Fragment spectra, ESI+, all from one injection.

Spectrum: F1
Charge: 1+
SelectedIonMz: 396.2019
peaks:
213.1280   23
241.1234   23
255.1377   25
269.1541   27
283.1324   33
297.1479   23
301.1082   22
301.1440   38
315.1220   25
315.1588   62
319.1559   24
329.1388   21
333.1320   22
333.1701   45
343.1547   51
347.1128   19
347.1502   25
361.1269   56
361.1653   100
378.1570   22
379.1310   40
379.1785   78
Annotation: C20H30NO7+; most likely C20H26O7 as [M+NH4]+. No structure assigned. Confidence 0.95. Retention 6.3 min.
Assigned peaks: 213.1280 C15H17O+; 255.1377 C17H19O2+; 269.1541 C18H21O2+; 283.1324 C18H19O3+; 297.1479 C19H21O3+; 301.1082 C17H17O5+; 301.1440 C18H21O4+; 315.1220 C18H19O5+; 315.1588 C19H23O4+; 329.1388 C19H21O5+; 333.1320 C18H21O6+; 333.1701 C19H25O5+; 343.1547 C20H23O5+; 347.1502 C19H23O6+; 361.1653 C20H25O6+

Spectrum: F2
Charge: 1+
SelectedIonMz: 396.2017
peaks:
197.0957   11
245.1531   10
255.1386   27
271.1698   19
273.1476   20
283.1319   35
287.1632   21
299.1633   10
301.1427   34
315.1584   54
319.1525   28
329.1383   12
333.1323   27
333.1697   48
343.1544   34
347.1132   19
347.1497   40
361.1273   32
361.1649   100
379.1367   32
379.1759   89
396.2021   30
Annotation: C20H30NO7+; most likely C20H26O7 as [M+NH4]+. No structure assigned. Confidence 0.96. Retention 6.7 min.
Assigned peaks: 197.0957 C14H13O+; 245.1531 C16H21O2+; 255.1386 C17H19O2+; 271.1698 C18H23O2+; 273.1476 C17H21O3+; 283.1319 C18H19O3+; 287.1632 C18H23O3+; 299.1633 C19H23O3+; 301.1427 C18H21O4+; 315.1584 C19H23O4+; 329.1383 C19H21O5+; 333.1323 C18H21O6+; 333.1697 C19H25O5+; 343.1544 C20H23O5+; 347.1497 C19H23O6+; 361.1649 C20H25O6+; 379.1759 C20H27O7+; 396.2021 C20H30NO7+ (precursor)

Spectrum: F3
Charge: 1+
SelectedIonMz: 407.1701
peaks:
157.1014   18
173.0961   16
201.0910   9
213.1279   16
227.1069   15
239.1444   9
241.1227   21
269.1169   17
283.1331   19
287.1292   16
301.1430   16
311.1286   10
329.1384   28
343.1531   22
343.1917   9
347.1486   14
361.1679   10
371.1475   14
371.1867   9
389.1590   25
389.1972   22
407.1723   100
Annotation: C21H27O8+; most likely C21H26O8 as [M+H]+. No structure assigned. Confidence 0.83. Retention 6.4 min.
Assigned peaks: 157.1014 C12H13+; 173.0961 C12H13O+; 201.0910 C13H13O2+; 213.1279 C15H17O+; 227.1069 C15H15O2+; 241.1227 C16H17O2+; 269.1169 C17H17O3+; 283.1331 C18H19O3+; 287.1292 C17H19O4+; 301.1430 C18H21O4+; 311.1286 C19H19O4+; 329.1384 C19H21O5+; 343.1531 C20H23O5+; 347.1486 C19H23O6+; 371.1475 C21H23O6+; 389.1590 C21H25O7+; 407.1723 C21H27O8+ (precursor)

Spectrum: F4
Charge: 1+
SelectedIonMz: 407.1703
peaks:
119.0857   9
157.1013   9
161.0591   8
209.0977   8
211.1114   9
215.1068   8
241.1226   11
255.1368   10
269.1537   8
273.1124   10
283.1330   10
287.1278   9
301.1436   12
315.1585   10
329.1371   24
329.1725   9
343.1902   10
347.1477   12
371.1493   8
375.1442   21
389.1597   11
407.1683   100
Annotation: C21H27O8+; most likely C21H26O8 as [M+H]+. No structure assigned. Confidence 0.83. Retention 7.0 min.
Assigned peaks: 119.0857 C9H11+; 157.1013 C12H13+; 161.0591 C10H9O2+; 211.1114 C15H15O+; 215.1068 C14H15O2+; 241.1226 C16H17O2+; 269.1537 C18H21O2+; 273.1124 C16H17O4+; 283.1330 C18H19O3+; 287.1278 C17H19O4+; 301.1436 C18H21O4+; 315.1585 C19H23O4+; 329.1371 C19H21O5+; 347.1477 C19H23O6+; 371.1493 C21H23O6+; 375.1442 C20H23O7+; 389.1597 C21H25O7+; 407.1683 C21H27O8+ (precursor)
Candidates for C21H26O8 [M+H]+, with the chance of each: Ailantinol A, COC(=O)C(C)C1CC(=O)OC2CC3C(C)=CC(=O)C(O)C3(C)C3C(=O)OCC213 0.30; C=C1C(O)C2(O)OCC34C(CC5C(C)=CC(=O)C(O)C5(C)C23)OC(=O)C(OC)C14 0.05; COC(=O)CC1C(C)C(=O)OC2CC3C(C)=CC(=O)C(O)C3(C)C3C(=O)OCC213 0.03; other 0.62

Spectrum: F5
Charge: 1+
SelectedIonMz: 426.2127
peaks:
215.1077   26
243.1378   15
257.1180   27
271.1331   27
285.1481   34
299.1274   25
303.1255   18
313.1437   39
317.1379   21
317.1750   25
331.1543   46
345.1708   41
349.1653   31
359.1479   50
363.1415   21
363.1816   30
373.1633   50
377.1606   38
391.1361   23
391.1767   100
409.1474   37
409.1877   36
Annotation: C21H32NO8+; most likely C21H28O8 as [M+NH4]+. No structure assigned. Confidence 0.95. Retention 6.8 min.
Assigned peaks: 215.1077 C14H15O2+; 243.1378 C16H19O2+; 285.1481 C18H21O3+; 299.1274 C18H19O4+; 313.1437 C19H21O4+; 317.1379 C18H21O5+; 317.1750 C19H25O4+; 331.1543 C19H23O5+; 345.1708 C20H25O5+; 349.1653 C19H25O6+; 359.1479 C20H23O6+; 363.1816 C20H27O6+; 373.1633 C21H25O6+; 377.1606 C20H25O7+; 391.1767 C21H27O7+; 409.1877 C21H29O8+

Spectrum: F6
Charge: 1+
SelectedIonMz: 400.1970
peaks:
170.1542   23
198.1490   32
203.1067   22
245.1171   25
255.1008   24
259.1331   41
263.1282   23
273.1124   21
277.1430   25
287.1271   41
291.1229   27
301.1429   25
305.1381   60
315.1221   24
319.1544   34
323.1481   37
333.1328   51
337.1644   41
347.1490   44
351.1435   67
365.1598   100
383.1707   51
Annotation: Composition C19H30NO8+; not identified further. Confidence 1.00. Retention 6.6 min.
Assigned peaks: 170.1542 C10H20NO+; 198.1490 C11H20NO2+; 203.1067 C13H15O2+; 255.1008 C16H15O3+; 259.1331 C16H19O3+; 263.1282 C15H19O4+; 273.1124 C16H17O4+; 277.1430 C16H21O4+; 287.1271 C17H19O4+; 291.1229 C16H19O5+; 301.1429 C18H21O4+; 305.1381 C17H21O5+; 315.1221 C18H19O5+; 319.1544 C18H23O5+; 323.1481 C17H23O6+; 333.1328 C18H21O6+; 337.1644 C18H25O6+; 347.1490 C19H23O6+; 351.1435 C18H23O7+; 365.1598 C19H25O7+; 383.1707 C19H27O8+

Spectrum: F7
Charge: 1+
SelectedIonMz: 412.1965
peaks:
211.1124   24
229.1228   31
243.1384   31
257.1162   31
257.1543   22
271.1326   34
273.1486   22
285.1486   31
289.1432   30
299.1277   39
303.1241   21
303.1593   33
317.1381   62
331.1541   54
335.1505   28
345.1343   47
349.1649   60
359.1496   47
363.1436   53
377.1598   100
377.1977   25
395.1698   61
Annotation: C20H30NO8+; most likely C20H26O8 as [M+NH4]+. No structure assigned. Confidence 0.96. Retention 6.6 min.
Assigned peaks: 211.1124 C15H15O+; 229.1228 C15H17O2+; 243.1384 C16H19O2+; 257.1543 C17H21O2+; 271.1326 C17H19O3+; 273.1486 C17H21O3+; 285.1486 C18H21O3+; 289.1432 C17H21O4+; 299.1277 C18H19O4+; 303.1241 C17H19O5+; 303.1593 C18H23O4+; 317.1381 C18H21O5+; 331.1541 C19H23O5+; 335.1505 C18H23O6+; 345.1343 C19H21O6+; 349.1649 C19H25O6+; 359.1496 C20H23O6+; 363.1436 C19H23O7+; 377.1598 C20H25O7+; 395.1698 C20H27O8+

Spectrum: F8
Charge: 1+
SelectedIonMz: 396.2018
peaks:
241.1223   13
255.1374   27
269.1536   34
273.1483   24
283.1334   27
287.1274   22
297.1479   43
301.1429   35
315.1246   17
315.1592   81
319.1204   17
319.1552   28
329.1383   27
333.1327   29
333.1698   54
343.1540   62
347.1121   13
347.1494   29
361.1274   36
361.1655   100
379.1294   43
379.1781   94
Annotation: C20H30NO7+; most likely C20H26O7 as [M+NH4]+. No structure assigned. Confidence 0.97. Retention 6.4 min.
Assigned peaks: 255.1374 C17H19O2+; 269.1536 C18H21O2+; 273.1483 C17H21O3+; 283.1334 C18H19O3+; 287.1274 C17H19O4+; 297.1479 C19H21O3+; 301.1429 C18H21O4+; 315.1592 C19H23O4+; 319.1552 C18H23O5+; 329.1383 C19H21O5+; 333.1327 C18H21O6+; 333.1698 C19H25O5+; 343.1540 C20H23O5+; 347.1494 C19H23O6+; 361.1655 C20H25O6+

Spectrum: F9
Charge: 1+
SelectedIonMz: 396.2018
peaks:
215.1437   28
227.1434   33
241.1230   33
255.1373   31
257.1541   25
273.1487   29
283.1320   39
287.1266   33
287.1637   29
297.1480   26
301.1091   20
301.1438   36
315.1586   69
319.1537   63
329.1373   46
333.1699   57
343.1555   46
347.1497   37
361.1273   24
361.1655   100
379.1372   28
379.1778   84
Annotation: C20H30NO7+; most likely C20H26O7 as [M+NH4]+. No structure assigned. Confidence 0.95. Retention 6.8 min.
Assigned peaks: 215.1437 C15H19O+; 227.1434 C16H19O+; 255.1373 C17H19O2+; 257.1541 C17H21O2+; 273.1487 C17H21O3+; 283.1320 C18H19O3+; 287.1266 C17H19O4+; 287.1637 C18H23O3+; 297.1480 C19H21O3+; 301.1438 C18H21O4+; 315.1586 C19H23O4+; 319.1537 C18H23O5+; 329.1373 C19H21O5+; 333.1699 C19H25O5+; 343.1555 C20H23O5+; 347.1497 C19H23O6+; 361.1655 C20H25O6+

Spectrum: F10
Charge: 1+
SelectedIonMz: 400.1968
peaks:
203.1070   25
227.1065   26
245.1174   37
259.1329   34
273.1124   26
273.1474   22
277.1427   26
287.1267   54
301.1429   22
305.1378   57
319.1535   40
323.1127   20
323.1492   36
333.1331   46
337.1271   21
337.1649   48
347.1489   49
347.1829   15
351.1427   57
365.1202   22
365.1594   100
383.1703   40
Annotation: C19H30NO8+; most likely C19H26O8 as [M+NH4]+. No structure assigned. Confidence 0.96. Retention 6.7 min.
Assigned peaks: 203.1070 C13H15O2+; 259.1329 C16H19O3+; 273.1124 C16H17O4+; 273.1474 C17H21O3+; 277.1427 C16H21O4+; 287.1267 C17H19O4+; 301.1429 C18H21O4+; 305.1378 C17H21O5+; 319.1535 C18H23O5+; 323.1127 C16H19O7+; 323.1492 C17H23O6+; 333.1331 C18H21O6+; 337.1271 C17H21O7+; 337.1649 C18H25O6+; 347.1489 C19H23O6+; 351.1427 C18H23O7+; 365.1594 C19H25O7+; 383.1703 C19H27O8+

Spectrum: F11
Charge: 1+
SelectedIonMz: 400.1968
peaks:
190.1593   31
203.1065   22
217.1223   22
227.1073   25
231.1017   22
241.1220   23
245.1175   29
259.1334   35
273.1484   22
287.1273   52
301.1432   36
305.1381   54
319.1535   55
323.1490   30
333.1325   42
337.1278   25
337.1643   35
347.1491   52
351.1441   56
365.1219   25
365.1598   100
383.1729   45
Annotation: Composition C19H30NO8+; not identified further. Confidence 1.00. Retention 6.3 min.
Assigned peaks: 190.1593 C13H20N+; 203.1065 C13H15O2+; 217.1223 C14H17O2+; 241.1220 C16H17O2+; 259.1334 C16H19O3+; 273.1484 C17H21O3+; 287.1273 C17H19O4+; 301.1432 C18H21O4+; 305.1381 C17H21O5+; 319.1535 C18H23O5+; 323.1490 C17H23O6+; 333.1325 C18H21O6+; 337.1278 C17H21O7+; 337.1643 C18H25O6+; 347.1491 C19H23O6+; 351.1441 C18H23O7+; 365.1598 C19H25O7+

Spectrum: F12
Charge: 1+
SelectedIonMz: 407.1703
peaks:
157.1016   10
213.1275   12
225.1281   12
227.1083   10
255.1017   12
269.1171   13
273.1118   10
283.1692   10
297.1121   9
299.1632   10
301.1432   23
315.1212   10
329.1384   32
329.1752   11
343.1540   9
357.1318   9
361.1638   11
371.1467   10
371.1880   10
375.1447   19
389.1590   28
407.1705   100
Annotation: C21H27O8+; most likely C21H26O8 as [M+H]+. No structure assigned. Confidence 0.83. Retention 6.8 min.
Assigned peaks: 157.1016 C12H13+; 213.1275 C15H17O+; 225.1281 C16H17O+; 255.1017 C16H15O3+; 269.1171 C17H17O3+; 273.1118 C16H17O4+; 283.1692 C19H23O2+; 297.1121 C18H17O4+; 299.1632 C19H23O3+; 301.1432 C18H21O4+; 329.1384 C19H21O5+; 329.1752 C20H25O4+; 343.1540 C20H23O5+; 357.1318 C20H21O6+; 361.1638 C20H25O6+; 375.1447 C20H23O7+; 389.1590 C21H25O7+; 407.1705 C21H27O8+ (precursor)
Candidates for C21H26O8 [M+H]+, with the chance of each: Ailantinol A, COC(=O)C(C)C1CC(=O)OC2CC3C(C)=CC(=O)C(O)C3(C)C3C(=O)OCC213 0.10; other 0.90

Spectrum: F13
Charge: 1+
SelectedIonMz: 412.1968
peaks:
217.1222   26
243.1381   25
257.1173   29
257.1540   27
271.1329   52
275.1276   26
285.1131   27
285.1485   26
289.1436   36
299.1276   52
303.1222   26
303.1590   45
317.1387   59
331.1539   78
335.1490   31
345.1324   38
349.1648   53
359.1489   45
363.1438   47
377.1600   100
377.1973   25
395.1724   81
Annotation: C20H30NO8+; most likely C20H26O8 as [M+NH4]+. No structure assigned. Confidence 0.96. Retention 6.4 min.
Assigned peaks: 217.1222 C14H17O2+; 243.1381 C16H19O2+; 257.1540 C17H21O2+; 271.1329 C17H19O3+; 275.1276 C16H19O4+; 285.1131 C17H17O4+; 285.1485 C18H21O3+; 289.1436 C17H21O4+; 299.1276 C18H19O4+; 303.1222 C17H19O5+; 303.1590 C18H23O4+; 317.1387 C18H21O5+; 331.1539 C19H23O5+; 335.1490 C18H23O6+; 345.1324 C19H21O6+; 349.1648 C19H25O6+; 359.1489 C20H23O6+; 363.1438 C19H23O7+; 377.1600 C20H25O7+

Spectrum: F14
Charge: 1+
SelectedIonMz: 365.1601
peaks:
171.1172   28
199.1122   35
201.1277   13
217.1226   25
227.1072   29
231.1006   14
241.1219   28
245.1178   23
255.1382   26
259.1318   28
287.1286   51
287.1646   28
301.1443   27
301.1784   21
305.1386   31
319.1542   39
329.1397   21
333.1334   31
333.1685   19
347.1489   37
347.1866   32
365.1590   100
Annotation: Composition C19H25O7+; not identified further. Confidence 1.00. Retention 6.8 min.
Assigned peaks: 171.1172 C13H15+; 199.1122 C14H15O+; 201.1277 C14H17O+; 217.1226 C14H17O2+; 227.1072 C15H15O2+; 231.1006 C14H15O3+; 241.1219 C16H17O2+; 245.1178 C15H17O3+; 255.1382 C17H19O2+; 259.1318 C16H19O3+; 287.1286 C17H19O4+; 287.1646 C18H23O3+; 301.1443 C18H21O4+; 305.1386 C17H21O5+; 319.1542 C18H23O5+; 329.1397 C19H21O5+; 333.1334 C18H21O6+; 347.1489 C19H23O6+; 365.1590 C19H25O7+ (precursor)

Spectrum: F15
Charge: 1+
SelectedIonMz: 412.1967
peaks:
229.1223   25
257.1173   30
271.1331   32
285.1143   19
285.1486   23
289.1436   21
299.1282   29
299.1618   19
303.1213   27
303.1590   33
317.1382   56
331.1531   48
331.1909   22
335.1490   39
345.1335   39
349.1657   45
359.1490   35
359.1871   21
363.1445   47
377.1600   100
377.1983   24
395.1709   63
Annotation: C20H30NO8+; most likely C20H26O8 as [M+NH4]+. No structure assigned. Confidence 0.96. Retention 6.8 min.
Assigned peaks: 229.1223 C15H17O2+; 271.1331 C17H19O3+; 285.1486 C18H21O3+; 289.1436 C17H21O4+; 299.1282 C18H19O4+; 303.1213 C17H19O5+; 303.1590 C18H23O4+; 317.1382 C18H21O5+; 331.1531 C19H23O5+; 335.1490 C18H23O6+; 345.1335 C19H21O6+; 349.1657 C19H25O6+; 359.1490 C20H23O6+; 363.1445 C19H23O7+; 377.1600 C20H25O7+; 395.1709 C20H27O8+

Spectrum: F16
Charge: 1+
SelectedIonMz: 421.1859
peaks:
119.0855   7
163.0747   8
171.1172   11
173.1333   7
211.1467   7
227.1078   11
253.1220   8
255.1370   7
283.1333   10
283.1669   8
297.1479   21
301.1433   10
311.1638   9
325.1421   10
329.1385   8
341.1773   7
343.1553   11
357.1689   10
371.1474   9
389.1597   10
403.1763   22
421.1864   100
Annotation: C22H29O8+; most likely C22H28O8 as [M+H]+. No structure assigned. Confidence 0.83. Retention 6.8 min.
Assigned peaks: 119.0855 C9H11+; 163.0747 C10H11O2+; 171.1172 C13H15+; 173.1333 C13H17+; 227.1078 C15H15O2+; 253.1220 C17H17O2+; 255.1370 C17H19O2+; 283.1333 C18H19O3+; 297.1479 C19H21O3+; 301.1433 C18H21O4+; 311.1638 C20H23O3+; 325.1421 C20H21O4+; 329.1385 C19H21O5+; 343.1553 C20H23O5+; 357.1689 C21H25O5+; 371.1474 C21H23O6+; 389.1597 C21H25O7+; 403.1763 C22H27O7+; 421.1864 C22H29O8+ (precursor)

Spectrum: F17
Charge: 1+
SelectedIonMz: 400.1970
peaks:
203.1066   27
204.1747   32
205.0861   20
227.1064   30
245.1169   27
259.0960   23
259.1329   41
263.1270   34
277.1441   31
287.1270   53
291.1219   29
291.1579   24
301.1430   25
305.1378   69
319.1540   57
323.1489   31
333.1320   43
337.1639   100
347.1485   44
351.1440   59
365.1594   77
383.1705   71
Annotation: Composition C19H30NO8+; not identified further. Confidence 1.00. Retention 6.5 min.
Assigned peaks: 203.1066 C13H15O2+; 204.1747 C14H22N+; 205.0861 C12H13O3+; 259.1329 C16H19O3+; 263.1270 C15H19O4+; 277.1441 C16H21O4+; 287.1270 C17H19O4+; 291.1219 C16H19O5+; 291.1579 C17H23O4+; 301.1430 C18H21O4+; 305.1378 C17H21O5+; 319.1540 C18H23O5+; 323.1489 C17H23O6+; 333.1320 C18H21O6+; 337.1639 C18H25O6+; 347.1485 C19H23O6+; 351.1440 C18H23O7+; 365.1594 C19H25O7+; 383.1705 C19H27O8+

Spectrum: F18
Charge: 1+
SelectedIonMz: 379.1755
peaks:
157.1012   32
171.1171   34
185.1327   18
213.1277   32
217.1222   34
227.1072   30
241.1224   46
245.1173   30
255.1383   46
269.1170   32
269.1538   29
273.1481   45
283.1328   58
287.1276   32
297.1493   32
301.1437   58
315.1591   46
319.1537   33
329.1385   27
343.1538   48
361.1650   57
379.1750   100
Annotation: Composition C20H27O7+; not identified further. Confidence 1.00. Retention 6.7 min.
Assigned peaks: 157.1012 C12H13+; 171.1171 C13H15+; 185.1327 C14H17+; 213.1277 C15H17O+; 217.1222 C14H17O2+; 227.1072 C15H15O2+; 241.1224 C16H17O2+; 245.1173 C15H17O3+; 255.1383 C17H19O2+; 269.1170 C17H17O3+; 269.1538 C18H21O2+; 273.1481 C17H21O3+; 283.1328 C18H19O3+; 287.1276 C17H19O4+; 297.1493 C19H21O3+; 301.1437 C18H21O4+; 315.1591 C19H23O4+; 319.1537 C18H23O5+; 329.1385 C19H21O5+; 343.1538 C20H23O5+; 361.1650 C20H25O6+; 379.1750 C20H27O7+ (precursor)

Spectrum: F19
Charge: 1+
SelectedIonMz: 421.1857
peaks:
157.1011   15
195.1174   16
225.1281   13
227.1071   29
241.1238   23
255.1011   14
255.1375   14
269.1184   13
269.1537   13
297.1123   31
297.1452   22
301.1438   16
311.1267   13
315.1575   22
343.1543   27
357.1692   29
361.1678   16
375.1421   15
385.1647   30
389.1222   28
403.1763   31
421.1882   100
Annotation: Composition C22H29O8+; not identified further. Confidence 0.97. Retention 6.4 min.
Assigned peaks: 157.1011 C12H13+; 195.1174 C15H15+; 225.1281 C16H17O+; 227.1071 C15H15O2+; 255.1011 C16H15O3+; 255.1375 C17H19O2+; 269.1184 C17H17O3+; 269.1537 C18H21O2+; 301.1438 C18H21O4+; 311.1267 C19H19O4+; 343.1543 C20H23O5+; 357.1692 C21H25O5+; 385.1647 C22H25O6+; 403.1763 C22H27O7+; 421.1882 C22H29O8+ (precursor)

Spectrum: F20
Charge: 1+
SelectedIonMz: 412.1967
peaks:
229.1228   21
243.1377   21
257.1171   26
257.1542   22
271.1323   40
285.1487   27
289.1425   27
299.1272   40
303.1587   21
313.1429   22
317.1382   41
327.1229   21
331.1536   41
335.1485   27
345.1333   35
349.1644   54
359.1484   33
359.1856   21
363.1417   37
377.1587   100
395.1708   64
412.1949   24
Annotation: C20H30NO8+; most likely C20H26O8 as [M+NH4]+. No structure assigned. Confidence 0.97. Retention 6.5 min.
Assigned peaks: 229.1228 C15H17O2+; 243.1377 C16H19O2+; 257.1542 C17H21O2+; 271.1323 C17H19O3+; 285.1487 C18H21O3+; 289.1425 C17H21O4+; 299.1272 C18H19O4+; 303.1587 C18H23O4+; 313.1429 C19H21O4+; 317.1382 C18H21O5+; 327.1229 C19H19O5+; 331.1536 C19H23O5+; 335.1485 C18H23O6+; 345.1333 C19H21O6+; 349.1644 C19H25O6+; 359.1484 C20H23O6+; 377.1587 C20H25O7+; 395.1708 C20H27O8+; 412.1949 C20H30NO8+ (precursor)

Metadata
Source given for the study: environmental samples
Acquired on: Q Exactive
Extract: solid phase extraction (PPL), methanol
Material: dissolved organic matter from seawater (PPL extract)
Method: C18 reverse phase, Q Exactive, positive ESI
Title: Lab ETNP 2017 and 2018
Accession: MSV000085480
